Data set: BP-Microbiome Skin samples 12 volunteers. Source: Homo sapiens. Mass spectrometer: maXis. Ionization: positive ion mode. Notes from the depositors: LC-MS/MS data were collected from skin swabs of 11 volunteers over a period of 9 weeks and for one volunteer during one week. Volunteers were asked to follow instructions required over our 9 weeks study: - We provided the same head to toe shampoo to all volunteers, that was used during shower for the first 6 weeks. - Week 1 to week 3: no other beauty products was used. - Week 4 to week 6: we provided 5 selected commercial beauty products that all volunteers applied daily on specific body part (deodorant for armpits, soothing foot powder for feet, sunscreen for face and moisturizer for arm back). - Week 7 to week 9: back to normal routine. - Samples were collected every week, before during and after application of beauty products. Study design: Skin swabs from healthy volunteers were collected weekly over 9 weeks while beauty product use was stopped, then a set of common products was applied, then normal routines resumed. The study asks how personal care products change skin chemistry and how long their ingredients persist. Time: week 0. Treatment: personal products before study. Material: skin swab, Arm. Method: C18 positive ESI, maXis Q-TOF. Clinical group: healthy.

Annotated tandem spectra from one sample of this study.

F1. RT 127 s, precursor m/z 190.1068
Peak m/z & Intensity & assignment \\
144.101 & 100 & C7H14NO2+ (loss of CH2O2) \\
130.086 & 69 & C6H12NO2+ (loss of C2H4O2) \\
190.108 & 53 & C8H16NO4+ precursor \\
172.094 & 30 &  \\
167.973 & 18 &  \\
166.045 & 17 &  \\
165.060 & 14 &  \\
171.101 & 14 &  \\
169.045 & 13 &  \\
143.843 & 12 &  \\
160.032 & 11 &  \\
165.986 & 10 &  \\
178.991 & 10 &  \\
125.988 & 10 &  \\
Which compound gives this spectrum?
Ion formula C8H16NO4+; adduct and structure open. Confidence 0.99.

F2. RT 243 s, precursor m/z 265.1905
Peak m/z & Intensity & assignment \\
222.184 & 100 & C14H24NO+ (loss of HNCO) \\
187.147 & 96 & C14H19+ (loss of CH6N2O2) \\
265.190 & 86 & C15H25N2O2+ precursor \\
205.158 & 58 & C14H21O+ (loss of CH4N2O) \\
110.096 & 32 & C7H12N+ \\
223.189 & 32 &  \\
161.132 & 29 & C12H17+ \\
105.069 & 23 & C8H9+ \\
188.151 & 22 &  \\
206.162 & 21 &  \\
93.069 & 20 & C7H9+ \\
153.100 & 17 &  \\
95.085 & 14 & C7H11+ \\
131.084 & 13 &  \\
Which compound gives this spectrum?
Ion formula C15H25N2O2+; adduct and structure open. Confidence 0.99.

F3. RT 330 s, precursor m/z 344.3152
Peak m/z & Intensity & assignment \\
308.294 & 100 & C20H38NO+ (loss of 2 H2O) \\
326.305 & 33 & C20H40NO2+ (loss of H2O) \\
309.295 & 32 &  \\
344.312 & 29 & C20H42NO3+ precursor \\
278.282 & 16 & C19H36N+ (loss of CH6O3) \\
288.267 & 12 &  \\
306.279 & 11 &  \\
242.247 & 8 & C15H32NO+ \\
279.287 & 7 &  \\
327.308 & 7 &  \\
310.308 & 6 &  \\
243.248 & 4 &  \\
307.283 & 4 &  \\
326.360 & 4 &  \\
Best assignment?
C20H42NO3+; most likely C20H41NO3 as [M+H]+. No structure assigned. Confidence 0.94.

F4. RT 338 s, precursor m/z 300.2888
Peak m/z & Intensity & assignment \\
300.289 & 100 & C18H38NO2+ precursor \\
282.279 & 74 & C18H36NO+ (loss of H2O) \\
252.267 & 21 & C17H34N+ (loss of CH4O2) \\
283.281 & 13 &  \\
109.100 & 13 & C8H13+ \\
104.069 & 11 &  \\
264.269 & 10 & C18H34N+ (loss of 2 H2O) \\
111.114 & 8 &  \\
215.116 & 8 &  \\
123.115 & 8 &  \\
243.059 & 8 &  \\
227.960 & 8 &  \\
257.250 & 8 &  \\
101.057 & 7 &  \\
Best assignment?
Ion formula C18H38NO2+; adduct and structure open. Confidence 0.99.

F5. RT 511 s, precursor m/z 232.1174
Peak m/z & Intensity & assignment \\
172.096 & 100 & C8H14NO3+ (loss of C2H4O2) \\
87.045 & 25 & C4H7O2+ \\
186.882 & 12 &  \\
86.061 & 12 & C4H8NO+ \\
173.096 & 11 &  \\
184.917 & 9 &  \\
215.081 & 8 &  \\
189.109 & 7 &  \\
232.117 & 6 & C10H18NO5+ precursor \\
Identity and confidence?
C10H18NO5+; most likely C10H17NO5 as [M+H]+. No structure assigned. Confidence 0.92.
Structure candidates for C10H17NO5 [M+H]+, most likely first: 2-[acetyl(2-acetyloxyethyl)amino]ethyl acetate, CC(=O)OCCN(CCOC(C)=O)C(C)=O: 30% | none of these: 70%

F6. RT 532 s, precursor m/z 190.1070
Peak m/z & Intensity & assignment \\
190.106 & 100 & C8H16NO4+ precursor \\
130.085 & 68 & C6H12NO2+ (loss of C2H4O2) \\
87.045 & 31 & C4H7O2+ \\
185.965 & 28 &  \\
174.102 & 21 &  \\
151.109 & 20 &  \\
Annotation?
Ion formula C8H16NO4+; adduct and structure open. Confidence 0.95.
